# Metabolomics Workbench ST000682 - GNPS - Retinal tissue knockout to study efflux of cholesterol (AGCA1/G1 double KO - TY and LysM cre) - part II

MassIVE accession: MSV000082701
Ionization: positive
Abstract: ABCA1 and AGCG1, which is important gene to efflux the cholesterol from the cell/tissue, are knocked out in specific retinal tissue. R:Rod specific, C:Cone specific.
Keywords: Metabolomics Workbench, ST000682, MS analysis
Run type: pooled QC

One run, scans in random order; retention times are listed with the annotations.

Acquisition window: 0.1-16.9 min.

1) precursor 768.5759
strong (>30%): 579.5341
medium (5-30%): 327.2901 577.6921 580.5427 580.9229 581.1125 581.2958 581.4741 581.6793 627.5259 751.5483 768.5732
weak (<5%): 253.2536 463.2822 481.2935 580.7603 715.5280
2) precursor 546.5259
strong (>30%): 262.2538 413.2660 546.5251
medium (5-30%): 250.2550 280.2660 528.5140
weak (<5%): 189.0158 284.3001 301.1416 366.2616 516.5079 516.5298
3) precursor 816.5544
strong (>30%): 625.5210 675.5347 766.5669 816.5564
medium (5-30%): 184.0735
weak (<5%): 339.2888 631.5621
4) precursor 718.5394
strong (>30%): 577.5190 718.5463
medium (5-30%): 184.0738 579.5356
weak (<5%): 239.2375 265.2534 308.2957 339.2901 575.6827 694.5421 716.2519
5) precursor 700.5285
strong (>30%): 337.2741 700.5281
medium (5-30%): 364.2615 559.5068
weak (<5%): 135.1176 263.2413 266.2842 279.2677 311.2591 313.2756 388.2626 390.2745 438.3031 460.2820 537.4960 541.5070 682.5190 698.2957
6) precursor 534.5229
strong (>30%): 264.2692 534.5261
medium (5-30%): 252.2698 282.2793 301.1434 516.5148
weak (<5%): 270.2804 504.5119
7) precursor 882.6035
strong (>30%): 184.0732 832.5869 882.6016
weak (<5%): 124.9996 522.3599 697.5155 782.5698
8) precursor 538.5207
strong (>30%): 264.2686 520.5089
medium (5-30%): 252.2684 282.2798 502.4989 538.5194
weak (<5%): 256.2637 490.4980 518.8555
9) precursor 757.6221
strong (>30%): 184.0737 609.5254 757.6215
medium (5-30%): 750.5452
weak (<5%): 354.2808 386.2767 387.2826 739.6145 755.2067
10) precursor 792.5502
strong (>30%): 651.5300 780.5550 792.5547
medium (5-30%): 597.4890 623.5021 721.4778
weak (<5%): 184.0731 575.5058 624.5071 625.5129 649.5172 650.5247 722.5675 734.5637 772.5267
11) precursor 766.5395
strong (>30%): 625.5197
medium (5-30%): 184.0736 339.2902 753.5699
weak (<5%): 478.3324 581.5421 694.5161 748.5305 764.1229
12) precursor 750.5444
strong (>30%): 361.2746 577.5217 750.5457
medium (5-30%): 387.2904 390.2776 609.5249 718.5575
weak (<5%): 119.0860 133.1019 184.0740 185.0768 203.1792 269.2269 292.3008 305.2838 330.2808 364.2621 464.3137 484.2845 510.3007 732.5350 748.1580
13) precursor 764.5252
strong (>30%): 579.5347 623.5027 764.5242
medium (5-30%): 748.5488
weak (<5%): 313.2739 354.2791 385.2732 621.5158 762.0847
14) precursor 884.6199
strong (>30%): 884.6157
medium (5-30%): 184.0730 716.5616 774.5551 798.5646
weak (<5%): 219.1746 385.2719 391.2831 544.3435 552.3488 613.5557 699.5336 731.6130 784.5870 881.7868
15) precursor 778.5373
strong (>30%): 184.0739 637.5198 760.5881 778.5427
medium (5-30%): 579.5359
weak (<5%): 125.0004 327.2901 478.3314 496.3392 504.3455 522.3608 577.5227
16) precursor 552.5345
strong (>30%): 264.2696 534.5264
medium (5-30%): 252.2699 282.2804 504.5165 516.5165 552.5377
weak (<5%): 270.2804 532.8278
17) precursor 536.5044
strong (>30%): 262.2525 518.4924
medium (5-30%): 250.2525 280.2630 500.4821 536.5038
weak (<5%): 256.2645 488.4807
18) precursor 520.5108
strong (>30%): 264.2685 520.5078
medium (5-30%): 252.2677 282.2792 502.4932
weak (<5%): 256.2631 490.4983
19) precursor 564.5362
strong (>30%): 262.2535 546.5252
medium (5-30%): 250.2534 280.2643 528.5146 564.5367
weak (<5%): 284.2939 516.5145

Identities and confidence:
1 (768.5759): Fragments are those of a phosphatidylglycerol (or its isomer BMP). Mass fits PG 34:0, C40H79O10P, as [M+NH4]+. RT 6.3 min.
Peaks: 768.5732 C40H83NO10P+ precursor; 751.5483 C40H80O10P+ (loss of NH3); 579.5341 C37H71O4+; 327.2901 C20H39O3+; 253.2536 C17H33O+
2 (546.5259): Composition C36H68NO2+; not identified further. Likely class: Fatty Acyls. (p = 0.98). RT 7.0 min.
Peaks: 546.5251 C36H68NO2+ precursor; 528.5140 C36H66NO+ (loss of H2O); 262.2538 C18H32N+; 250.2550 C17H32N+
3 (816.5544): Composition C47H79NO8P+; not identified further. Likely class: Glycerophospholipids. (p = 0.96). RT 6.5 min.
Peaks: 816.5564 C47H79NO8P+ precursor; 675.5347 C45H71O4+; 339.2888 C21H39O3+; 184.0735 C5H15NO4P+
4 (718.5394): Formula only (level 4): ion C39H77NO8P+; adduct uncertain. RT 6.7 min.
Peaks: 718.5463 C39H77NO8P+ precursor; 579.5356 C37H71O4+; 577.5190 C37H69O4+; 184.0738 C5H15NO4P+
5 (700.5285): Composition C39H75NO7P+; not identified further. Likely class: Glycerophospholipids. (p = 1.00). RT 6.7 min.
Peaks: 700.5281 C39H75NO7P+ precursor; 559.5068 C37H67O3+; 460.2820 C23H43NO6P+; 337.2741 C21H37O3+; 279.2677 C19H35O+
6 (534.5229): Composition C35H68NO2+; not identified further. Likely class: Sphingolipids. (p = 1.00). RT 7.0 min.
Peaks: 534.5261 C35H68NO2+ precursor; 516.5148 C35H66NO+ (loss of H2O); 504.5119 C34H66NO+ (loss of CH2O); 282.2793 C18H36NO+; 264.2692 C18H34N+; 252.2698 C17H34N+
7 (882.6035): [M+H]+ of PC 44:10, C52H84NO8P (rule-based lipid annotation). RT 6.1 min.
Peaks: 882.6016 C52H85NO8P+ precursor; 832.5869 C48H83NO8P+ (loss of C4H2); 184.0732 C5H15NO4P+
8 (538.5207): Cer 18:1;O2/16:0, C34H67NO3, [M+H]+; ceramide by its class-specific fragments. RT 6.8 min.
Peaks: 538.5194 C34H68NO3+ precursor; 520.5089 C34H66NO2+ (loss of H2O); 502.4989 C34H64NO+ (loss of 2 H2O); 282.2798 C18H36NO+; 264.2686 C18H34N+; 252.2684 C17H34N+
9 (757.6221): sphingomyelin; SM 38:2;O2; C43H85N2O6P; [M+H]+. RT 6.6 min.
Peaks: 757.6215 C43H86N2O6P+ precursor; 184.0737 C5H15NO4P+
10 (792.5502): [M+H]+ of PE 40:6, C45H78NO8P (rule-based lipid annotation). RT 6.2 min.
Peaks: 792.5547 C45H79NO8P+ precursor; 721.4778 C41H70O8P+ (loss of C4H9N)
11 (766.5395): Composition C43H77NO8P+; not identified further. Likely class: Glycerophospholipids. RT 6.5 min.
Peaks: 625.5197 C41H69O4+; 339.2902 C21H39O3+; 184.0736 C5H15NO4P+
12 (750.5444): Composition C43H77NO7P+; not identified further. Likely class: Glycerophospholipids. RT 6.7 min.
Peaks: 750.5457 C43H77NO7P+ precursor; 732.5350 C43H75NO6P+ (loss of H2O); 609.5249 C41H69O3+; 577.5217 C37H69O4+; 484.2845 C25H43NO6P+; 387.2904 C25H39O3+; 361.2746 C23H37O3+; 203.1792 C15H23+; 184.0740 C5H15NO4P+
13 (764.5252): Fragments are those of a phosphatidylethanolamine. Mass fits PE 38:6, C43H74NO8P, as [M+H]+. RT 6.3 min.
Peaks: 764.5242 C43H75NO8P+ precursor; 579.5347 C37H71O4+
14 (884.6199): phosphatidylcholine; PC 44:9; C52H86NO8P; [M+H]+. RT 6.4 min.
Peaks: 884.6157 C52H87NO8P+ precursor; 774.5551 C49H77NO4P+; 731.6130 C46H84O4P+; 613.5557 C41H73O3+; 391.2831 C24H39O4+; 184.0730 C5H15NO4P+
15 (778.5373): Composition C44H77NO8P+; not identified further. Likely class: Glycerophospholipids. RT 6.5 min.
Peaks: 778.5427 C44H77NO8P+ precursor; 637.5198 C42H69O4+; 579.5359 C37H71O4+; 184.0739 C5H15NO4P+
16 (552.5345): Lipid: Cer 18:1;O2/17:0 (C35H69NO3, [M+H]+). RT 7.0 min.
Peaks: 552.5377 C35H70NO3+ precursor; 534.5264 C35H68NO2+ (loss of H2O); 516.5165 C35H66NO+ (loss of 2 H2O); 504.5165 C34H66NO+ (loss of CH4O2); 282.2804 C18H36NO+; 264.2696 C18H34N+; 252.2699 C17H34N+
17 (536.5044): Likely formula C34H65NO3 ([M+H]+, ion C34H66NO3+). Likely class: Sphingolipids. RT 6.3 min.
Peaks: 536.5038 C34H66NO3+ precursor; 518.4924 C34H64NO2+ (loss of H2O); 500.4821 C34H62NO+ (loss of 2 H2O); 280.2630 C18H34NO+; 262.2525 C18H32N+; 250.2525 C17H32N+
18 (520.5108): Composition C34H66NO2+; not identified further. Likely class: Sphingolipids. (p = 1.00). RT 6.8 min.
Peaks: 520.5078 C34H66NO2+ precursor; 282.2792 C18H36NO+; 264.2685 C18H34N+; 252.2677 C17H34N+
19 (564.5362): Composition C36H70NO3+; not identified further. RT 6.9 min.
Peaks: 564.5367 C36H70NO3+ precursor; 546.5252 C36H68NO2+ (loss of H2O); 528.5146 C36H66NO+ (loss of 2 H2O); 280.2643 C18H34NO+; 262.2535 C18H32N+; 250.2534 C17H32N+
